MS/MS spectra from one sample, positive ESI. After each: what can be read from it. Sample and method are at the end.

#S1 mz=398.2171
363.180 100 C20H27O6+ (loss of H2O + NH3); 345.169 89 C20H25O5+ (loss of 2 H2O + NH3); 303.159 76 C18H23O4+ (loss of C2H9NO3); 287.128 18 C17H19O4+ (loss of C3H13NO3); 285.148 6 C18H21O3+ (loss of C2H11NO4); 261.148 11 C16H21O3+ (loss of C4H11NO4); 261.112 5; 259.133 6; 245.117 5; 233.117 4 C14H17O3+ (loss of C6H15NO4); 219.101 5 C13H15O3+ (loss of C7H17NO4); 191.070 16 C11H11O3+; 149.060 5 C9H9O2+; 83.086 5 C6H11+
Annotation?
Likely formula C20H28O7 ([M+NH4]+, ion C20H32NO7+). Eluted at 6.6 min.

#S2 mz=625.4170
625.422 11 C32H57N4O8+ precursor; 607.407 12 C32H55N4O7+ (loss of H2O); 359.254 4 C18H35N2O5+; 285.181 5 C14H25N2O4+; 267.170 8 C14H23N2O3+; 249.160 6 C14H21N2O2+; 210.113 100 C11H16NO3+; 182.154 5 C11H20NO+; 170.118 8 C9H16NO2+; 132.102 4 C6H14NO2+; 100.113 37 C6H14N+; 98.061 4; 88.076 5 C4H10NO+; 86.097 19 C5H12N+
Best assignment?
Likely formula C32H56N4O8 ([M+H]+, ion C32H57N4O8+). Eluted at 6.6 min.

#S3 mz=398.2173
363.180 87 C20H27O6+ (loss of H2O + NH3); 345.169 100 C20H25O5+ (loss of 2 H2O + NH3); 327.159 28 C20H23O4+ (loss of H9NO3); 317.174 22 C19H25O4+ (loss of CH7NO3); 305.138 31 C17H21O5+ (loss of C3H11NO2); 303.159 50 C18H23O4+ (loss of C2H9NO3); 299.164 19 C19H23O3+ (loss of CH9NO4); 287.128 58 C17H19O4+ (loss of C3H13NO3); 285.149 18 C18H21O3+ (loss of C2H11NO4); 259.133 22; 245.117 18; 179.107 21 C11H15O2+; 131.070 17 C6H11O3+; 95.050 15 C6H7O+
Identity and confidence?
Likely formula C20H28O7 ([M+NH4]+, ion C20H32NO7+). Eluted at 6.5 min.

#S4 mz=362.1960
344.185 42 C20H26NO4+ (loss of H2O); 326.175 15 C20H24NO3+ (loss of 2 H2O); 268.169 28 C18H22NO+ (loss of C2H6O4); 251.143 100 C18H19O+ (loss of C2H9NO4); 233.132 14 C18H17+ (loss of C2H11NO5); 223.148 22 C17H19+ (loss of C3H9NO5); 208.097 12 C11H14NO3+ (loss of C9H14O2); 158.096 11 C11H12N+; 155.085 15 C12H11+; 141.070 16 C11H9+; 131.086 12; 120.081 15 C8H10N+; 117.070 14 C9H9+; 91.055 43 C7H7+
Best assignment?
The ion is C20H28NO5+. Eluted at 6.6 min.

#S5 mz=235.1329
235.132 100 C14H19O3+ precursor; 217.122 8 C14H17O2+ (loss of H2O); 203.107 88 C13H15O2+ (loss of CH4O); 189.127 11 C13H17O+ (loss of CH2O2); 175.112 9 C12H15O+ (loss of C2H4O2); 171.117 6 C13H15+ (loss of CH2O2 + H2O); 161.132 8 C12H17+ (loss of C2H2O3); 161.096 7 C11H13O+ (loss of C3H6O2); 157.101 7 C12H13+ (loss of C2H6O3); 133.101 7; 123.044 28 C7H7O2+ (loss of C7H12O); 119.086 9 C9H11+ (loss of C5H8O3); 105.070 7 C8H9+ (loss of C6H10O3); 95.086 7 C7H11+ (loss of C7H8O3)
Which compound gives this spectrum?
The ion is C14H19O3+. Eluted at 6.7 min.

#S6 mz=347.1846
347.184 100 C20H27O5+ precursor; 329.175 40 C20H25O4+ (loss of H2O); 311.164 31 C20H23O3+ (loss of 2 H2O); 301.180 16 C19H25O3+ (loss of CH2O2); 283.169 26 C19H23O2+ (loss of CH2O2 + H2O); 203.107 24 C13H15O2+ (loss of C7H12O3); 157.101 29 C12H13+ (loss of C8H14O5); 146.060 17; 145.101 20; 119.086 20 C9H11+; 107.086 19 C8H11+; 105.070 18 C8H9+; 93.070 16 C7H9+; 81.070 16 C6H9+
What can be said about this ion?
The ion is C20H27O5+. Eluted at 6.7 min.

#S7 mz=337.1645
337.163 100 C18H25O6+ precursor; 319.154 79 C18H23O5+ (loss of H2O); 301.144 99 C18H21O4+ (loss of 2 H2O); 277.144 41 C16H21O4+ (loss of C2H4O2); 273.149 74 C17H21O3+ (loss of CH2O2 + H2O); 245.154 42 C16H21O2+ (loss of C2H4O4); 175.112 52 C12H15O+ (loss of C6H10O5); 137.060 78 C8H9O2+; 119.086 46 C9H11+; 109.065 49 C7H9O+; 107.086 49 C8H11+; 105.070 42 C8H9+; 95.086 53 C7H11+; 93.070 41 C7H9+
Best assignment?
Likely formula C18H24O6 ([M+H]+, ion C18H25O6+). Eluted at 6.7 min.

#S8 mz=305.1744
305.174 100 C18H25O4+ precursor; 287.165 50 C18H23O3+ (loss of H2O); 287.129 31; 157.101 28 C12H13+ (loss of C6H12O4); 131.086 27; 119.086 29 C9H11+ (loss of C9H14O4); 115.076 27 C6H11O2+ (loss of C12H14O2); 109.065 31 C7H9O+ (loss of C11H16O3); 107.086 28 C8H11+ (loss of C10H14O4); 105.070 33 C8H9+; 97.065 30 C6H9O+; 95.086 32 C7H11+; 93.070 33 C7H9+; 81.070 36 C6H9+
Which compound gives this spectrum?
The ion is C18H25O4+. Eluted at 6.6 min.

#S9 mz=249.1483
249.148 100 C15H21O3+ precursor; 231.138 42 C15H19O2+ (loss of H2O); 213.127 38 C15H17O+ (loss of 2 H2O); 203.143 13 C14H19O+ (loss of CH2O2); 189.127 69 C13H17O+ (loss of C2H4O2); 189.091 12 C12H13O2+ (loss of C3H8O); 185.132 12 C14H17+ (loss of CH2O2 + H2O); 175.075 11 C11H11O2+ (loss of C4H10O); 161.096 11 C11H13O+ (loss of C4H8O2); 149.096 13 C10H13O+ (loss of C5H8O2); 145.101 15; 119.086 14 C9H11+ (loss of C6H10O3); 109.029 26 C6H5O2+ (loss of C9H16O); 105.070 12 C8H9+ (loss of C7H12O3)
What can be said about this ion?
Likely formula C15H20O3 ([M+H]+, ion C15H21O3+). Eluted at 6.7 min.

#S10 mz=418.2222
400.213 30 C23H30NO5+ (loss of H2O); 365.232 81; 347.222 100 C21H31O4+ (loss of C2HNO2); 329.211 56 C21H29O3+ (loss of C2H3NO3); 311.200 31 C21H27O2+ (loss of C2H5NO4); 179.107 43 C11H15O2+; 161.096 18 C11H13O+; 151.112 52 C10H15O+; 145.101 17; 135.081 21; 133.101 34; 109.065 43 C7H9O+; 107.086 34 C8H11+; 91.055 26 C7H7+
Identity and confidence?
The ion is C23H32NO6+. Eluted at 6.6 min.

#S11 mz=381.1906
363.180 40 C20H27O6+ (loss of H2O); 345.169 91 C20H25O5+ (loss of 2 H2O); 303.159 100 C18H23O4+ (loss of C2H6O3); 287.128 27 C17H19O4+ (loss of C3H10O3); 285.148 10 C18H21O3+ (loss of C2H8O4); 261.149 19 C16H21O3+ (loss of C4H8O4); 259.133 11 C16H19O3+ (loss of C4H10O4); 245.117 11 C15H17O3+ (loss of C5H12O4); 233.117 10 C14H17O3+ (loss of C6H12O4); 219.101 9 C13H15O3+ (loss of C7H14O4); 191.070 24 C11H11O3+ (loss of C9H18O4); 149.060 13 C9H9O2+; 107.086 11 C8H11+; 83.086 10 C6H11+
Best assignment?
Likely formula C20H28O7 ([M+H]+, ion C20H29O7+). Eluted at 6.6 min.

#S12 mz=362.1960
362.199 11 C20H28NO5+ precursor; 344.186 42 C20H26NO4+ (loss of H2O); 326.175 16 C20H24NO3+ (loss of 2 H2O); 268.169 29 C18H22NO+ (loss of C2H6O4); 251.143 100 C18H19O+ (loss of C2H9NO4); 233.132 13 C18H17+ (loss of C2H11NO5); 223.148 22 C17H19+ (loss of C3H9NO5); 208.097 12 C11H14NO3+ (loss of C9H14O2); 155.085 15 C12H11+; 141.070 17 C11H9+; 131.086 13; 120.081 15 C8H10N+; 117.070 14 C9H9+; 91.055 45 C7H7+
Identity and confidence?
The ion is C20H28NO5+. Eluted at 6.7 min.

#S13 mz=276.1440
276.144 16 C12H22NO6+ precursor; 259.117 61 C12H19O6+ (loss of NH3); 258.151 2; 244.097 2; 241.143 3; 241.107 11 C12H17O5+ (loss of H2O + NH3); 230.117 2; 209.117 2; 195.138 5; 191.091 3; 173.081 20 C8H13O4+ (loss of C4H9NO2); 155.070 100 C8H11O3+ (loss of C4H11NO3); 97.065 3; 87.045 34 C4H7O2+ (loss of C8H15NO4)
Annotation?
The ion is C12H22NO6+. Eluted at 6.7 min.

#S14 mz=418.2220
400.213 97 C23H30NO5+ (loss of H2O); 365.232 81; 347.222 100 C21H31O4+ (loss of C2HNO2); 329.211 50 C21H29O3+ (loss of C2H3NO3); 324.196 68 C21H26NO2+ (loss of C2H6O4); 206.118 33 C12H16NO2+; 179.107 41 C11H15O2+; 151.112 40 C10H15O+; 137.060 34 C8H9O2+; 133.101 36; 131.086 51; 109.065 38 C7H9O+; 107.086 32 C8H11+; 91.055 57 C7H7+
Annotation?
The ion is C23H32NO6+. Eluted at 6.7 min.

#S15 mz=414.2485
379.173 3; 361.201 4; 347.186 3; 333.169 2; 329.174 5 C20H25O4+ (loss of CH11NO3); 269.154 2; 181.122 100 C11H17O2+; 163.112 28 C11H15O+; 157.101 3; 149.060 3; 125.060 16 C7H9O2+; 121.101 3; 97.065 2; 83.050 4
Identity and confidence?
Likely formula C21H32O7 ([M+NH4]+, ion C21H36NO7+). Eluted at 6.6 min.

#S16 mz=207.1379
207.138 100 C13H19O2+ precursor; 189.127 47 C13H17O+ (loss of H2O); 163.112 24 C11H15O+ (loss of C2H4O); 161.133 20 C12H17+ (loss of CH2O2); 161.096 38 C11H13O+ (loss of C2H6O); 151.075 21 C9H11O2+ (loss of C4H8); 149.096 46 C10H13O+ (loss of C3H6O); 147.117 28 C11H15+ (loss of C2H4O2); 147.080 32 C10H11O+ (loss of C3H8O); 133.101 22; 123.081 19 C8H11O+ (loss of C5H8O); 121.101 32; 119.086 36 C9H11+ (loss of C4H8O2); 105.070 29 C8H9+ (loss of C5H10O2)
What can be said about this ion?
Likely formula C13H18O2 ([M+H]+, ion C13H19O2+). Eluted at 6.6 min.
Ranked candidates for C13H18O2 [M+H]+: 4-Oxo-b-ionone, CC(=O)C=CC1=C(C)C(=O)CCC1(C)C 0.07; CC1=CCC2(O1)C(C)=CC(=O)CC2(C)C 0.06; 3,5,5-trimethyl-4-[(E)-3-oxobut-1-enyl]cyclohex-3-en-1-one, CC(=O)C=CC1=C(C)CC(=O)CC1(C)C 0.05; not listed 0.82

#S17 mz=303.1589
303.159 100 C18H23O4+ precursor; 285.150 26 C18H21O3+ (loss of H2O); 145.101 16; 133.101 19; 131.086 17; 121.101 16; 119.086 18 C9H11+ (loss of C9H12O4); 119.026 17; 109.065 17 C7H9O+ (loss of C11H14O3); 107.086 22 C8H11+ (loss of C10H12O4); 105.070 18 C8H9+ (loss of C10H14O4); 95.086 17 C7H11+; 93.070 18 C7H9+; 81.071 19 C6H9+
Best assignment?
Level 3: related to the [M+H]+ ion of 7alpha-Hydroxydehydrocostus lactone, C=C1CCC2(O)C(=C)C(=O)OC2C2C(=C)CCC12, with +C3H4O (+56.0262 Da). Likely C18H22O4, observed as [M+H]+. The link is tentative. May be an in-source fragment of S11. Eluted at 6.6 min.

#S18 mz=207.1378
207.138 100 C13H19O2+ precursor; 189.127 60 C13H17O+ (loss of H2O); 172.029 34; 163.112 23 C11H15O+ (loss of C2H4O); 161.132 22 C12H17+ (loss of CH2O2); 161.096 28 C11H13O+ (loss of C2H6O); 149.096 39 C10H13O+ (loss of C3H6O); 147.117 31 C11H15+ (loss of C2H4O2); 147.080 26 C10H11O+ (loss of C3H8O); 133.101 26; 123.081 25 C8H11O+ (loss of C5H8O); 119.086 35 C9H11+ (loss of C4H8O2); 109.065 23 C7H9O+ (loss of C6H10O); 105.070 28 C8H9+ (loss of C5H10O2)
Best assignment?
Likely formula C13H18O2 ([M+H]+, ion C13H19O2+). Eluted at 6.7 min.
Ranked candidates for C13H18O2 [M+H]+: 4-Oxo-b-ionone, CC(=O)C=CC1=C(C)C(=O)CCC1(C)C 0.07; CC1=CCC2(O1)C(C)=CC(=O)CC2(C)C 0.06; 3,5,5-trimethyl-4-[(E)-3-oxobut-1-enyl]cyclohex-3-en-1-one, CC(=O)C=CC1=C(C)CC(=O)CC1(C)C 0.05; not listed 0.82

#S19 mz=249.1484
249.148 100 C15H21O3+ precursor; 231.138 33 C15H19O2+ (loss of H2O); 213.127 33 C15H17O+ (loss of 2 H2O); 195.117 8 C15H15+ (loss of 3 H2O); 189.127 8 C13H17O+ (loss of C2H4O2); 189.091 7 C12H13O2+ (loss of C3H8O); 185.132 8 C14H17+ (loss of CH2O2 + H2O); 175.075 9 C11H11O2+ (loss of C4H10O); 161.096 7 C11H13O+ (loss of C4H8O2); 149.096 7 C10H13O+ (loss of C5H8O2); 147.081 7 C10H11O+ (loss of C5H10O2); 145.101 8; 119.086 8 C9H11+ (loss of C6H10O3); 109.029 30 C6H5O2+ (loss of C9H16O)
What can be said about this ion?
Likely formula C15H20O3 ([M+H]+, ion C15H21O3+). Eluted at 6.6 min.

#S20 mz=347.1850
347.185 100 C20H27O5+ precursor; 329.175 35 C20H25O4+ (loss of H2O); 311.164 25 C20H23O3+ (loss of 2 H2O); 301.180 16 C19H25O3+ (loss of CH2O2); 283.170 23 C19H23O2+ (loss of CH2O2 + H2O); 269.154 16 C18H21O2+ (loss of C2H6O3); 203.107 18 C13H15O2+ (loss of C7H12O3); 173.133 16 C13H17+ (loss of C7H10O5); 157.101 31 C12H13+ (loss of C8H14O5); 145.101 15; 133.101 14; 105.070 14 C8H9+; 93.070 17 C7H9+; 81.070 16 C6H9+
Annotation?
Formula only (level 4): ion C20H27O5+; adduct uncertain. Eluted at 6.6 min.

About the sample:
Source given for the study: environmental samples
MS platform: Q Exactive
Material: seawater dissolved organic matter
Method: IODA acquisition, positive mode
Project: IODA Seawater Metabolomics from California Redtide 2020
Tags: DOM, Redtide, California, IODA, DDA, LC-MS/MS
